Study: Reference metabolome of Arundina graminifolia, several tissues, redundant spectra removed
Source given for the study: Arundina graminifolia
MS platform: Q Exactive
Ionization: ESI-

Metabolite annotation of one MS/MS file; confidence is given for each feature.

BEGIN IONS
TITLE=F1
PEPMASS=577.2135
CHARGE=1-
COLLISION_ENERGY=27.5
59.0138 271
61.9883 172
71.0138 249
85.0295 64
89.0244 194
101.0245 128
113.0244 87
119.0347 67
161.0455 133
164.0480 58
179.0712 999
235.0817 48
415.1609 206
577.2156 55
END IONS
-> Composition C25H37O15-; not identified further. Estimated probability 0.97.
Assigned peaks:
- 59.0138 C2H3O2-
- 71.0138 C3H3O2-
- 85.0295 C4H5O2-
- 89.0244 C3H5O3-
- 101.0245 C4H5O3-
- 113.0244 C5H5O3-
- 119.0347 C4H7O4-
- 161.0455 C6H9O5-
- 179.0712 C10H11O3-
- 415.1609 C19H27O10-
- 577.2156 C25H37O15- precursor

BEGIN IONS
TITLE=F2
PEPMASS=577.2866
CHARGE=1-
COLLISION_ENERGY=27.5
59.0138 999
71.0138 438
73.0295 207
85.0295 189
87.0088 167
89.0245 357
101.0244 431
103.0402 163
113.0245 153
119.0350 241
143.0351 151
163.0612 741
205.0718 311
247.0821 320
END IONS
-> Ion formula probably C27H45O13-. Estimated probability 0.81.
Assigned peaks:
- 59.0138 C2H3O2-
- 71.0138 C3H3O2-
- 73.0295 C3H5O2-
- 85.0295 C4H5O2-
- 87.0088 C3H3O3-
- 89.0245 C3H5O3-
- 101.0244 C4H5O3-
- 103.0402 C4H7O3-
- 113.0245 C5H5O3-
- 119.0350 C4H7O4-
- 143.0351 C6H7O4-
- 163.0612 C6H11O5-
- 205.0718 C8H13O6-
- 247.0821 C10H15O7-

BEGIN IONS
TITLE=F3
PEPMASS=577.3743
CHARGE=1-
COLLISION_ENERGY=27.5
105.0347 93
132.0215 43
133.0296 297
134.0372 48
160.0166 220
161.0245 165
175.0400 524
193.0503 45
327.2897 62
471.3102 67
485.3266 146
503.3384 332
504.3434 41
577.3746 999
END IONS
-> Composition C33H53O8-; not identified further. Estimated probability 1.00.
Assigned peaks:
- 105.0347 C7H5O-
- 133.0296 C8H5O2-
- 161.0245 C9H5O3-
- 175.0400 C10H7O3-
- 193.0503 C10H9O4-
- 503.3384 C30H47O6- (loss of C3H6O2)
- 577.3746 C33H53O8- precursor

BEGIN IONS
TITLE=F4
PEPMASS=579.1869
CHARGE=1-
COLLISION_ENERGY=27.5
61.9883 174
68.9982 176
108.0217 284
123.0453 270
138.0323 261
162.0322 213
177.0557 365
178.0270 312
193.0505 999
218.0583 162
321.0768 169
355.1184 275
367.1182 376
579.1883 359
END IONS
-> Composition C31H31O11-; not identified further. Estimated probability 0.99.
Assigned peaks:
- 68.9982 C3HO2-
- 108.0217 C6H4O2-•
- 123.0453 C7H7O2-
- 138.0323 C7H6O3-•
- 162.0322 C9H6O3-•
- 177.0557 C10H9O3-
- 178.0270 C9H6O4-•
- 193.0505 C10H9O4-
- 218.0583 C12H10O4-•
- 321.0768 C19H13O5-
- 579.1883 C31H31O11- precursor

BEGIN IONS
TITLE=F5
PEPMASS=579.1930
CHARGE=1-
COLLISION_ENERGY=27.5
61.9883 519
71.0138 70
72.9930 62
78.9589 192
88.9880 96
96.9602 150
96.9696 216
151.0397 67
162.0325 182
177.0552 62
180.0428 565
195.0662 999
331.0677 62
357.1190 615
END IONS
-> Composition C24H35O16-; not identified further. Class: Organooxygen compounds. Estimated probability 0.98.
Assigned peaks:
- 71.0138 C3H3O2-
- 72.9930 C2HO3-
- 88.9880 C2HO4-
- 151.0397 C8H7O3-
- 162.0325 C9H6O3-•
- 180.0428 C9H8O4-•
- 195.0662 C10H11O4-
- 331.0677 C13H15O10-
- 357.1190 C16H21O9-

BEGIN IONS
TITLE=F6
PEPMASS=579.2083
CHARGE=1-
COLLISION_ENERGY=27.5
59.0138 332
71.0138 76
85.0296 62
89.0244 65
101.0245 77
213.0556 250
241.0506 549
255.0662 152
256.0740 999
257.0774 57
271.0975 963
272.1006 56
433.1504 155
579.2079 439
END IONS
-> Ion C28H35O13-, likely [M-H]- of C28H36O13; structure open. Estimated probability 0.99.
Assigned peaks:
- 59.0138 C2H3O2-
- 71.0138 C3H3O2-
- 85.0296 C4H5O2-
- 89.0244 C3H5O3-
- 101.0245 C4H5O3-
- 213.0556 C13H9O3-
- 241.0506 C14H9O4-
- 255.0662 C15H11O4-
- 256.0740 C15H12O4-•
- 271.0975 C16H15O4-
- 433.1504 C22H25O9-
- 579.2079 C28H35O13- precursor

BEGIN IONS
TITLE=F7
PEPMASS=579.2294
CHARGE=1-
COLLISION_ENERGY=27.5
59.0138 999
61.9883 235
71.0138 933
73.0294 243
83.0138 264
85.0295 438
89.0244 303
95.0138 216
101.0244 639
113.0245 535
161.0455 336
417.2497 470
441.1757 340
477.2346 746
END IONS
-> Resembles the [M+HCOO]- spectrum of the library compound (CC1(C)C2CCC(COC3OC(COC4OCC(O)(CO)C4O)C(O)C(O)C3O)C1C2, m/z 493.2291); the precursor differs by +C3H2O3. (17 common, 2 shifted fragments) That gives C24H38O13 ([M+HCOO]-). The link is tentative.
Assigned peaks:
- 59.0138 C2H3O2-
- 71.0138 C3H3O2-
- 73.0294 C3H5O2-
- 83.0138 C4H3O2-
- 85.0295 C4H5O2-
- 89.0244 C3H5O3-
- 95.0138 C5H3O2-
- 101.0244 C4H5O3-
- 113.0245 C5H5O3-
- 161.0455 C6H9O5-

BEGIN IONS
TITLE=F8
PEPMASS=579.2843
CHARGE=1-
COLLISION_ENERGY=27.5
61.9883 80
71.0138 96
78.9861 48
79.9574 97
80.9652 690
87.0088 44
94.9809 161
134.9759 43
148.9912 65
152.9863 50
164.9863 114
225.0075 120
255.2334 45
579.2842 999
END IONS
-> Composition C27H47O11S-; not identified further. Estimated probability 0.99.
Assigned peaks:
- 71.0138 C3H3O2-
- 78.9861 CH3O2S-
- 80.9652 HO3S-
- 87.0088 C3H3O3-
- 94.9809 CH3O3S-
- 134.9759 C3H3O4S-
- 148.9912 C4H5O4S-
- 152.9863 C3H5O5S-
- 164.9863 C4H5O5S-
- 225.0075 C6H9O7S-
- 255.2334 C16H31O2-
- 579.2842 C27H47O11S- precursor
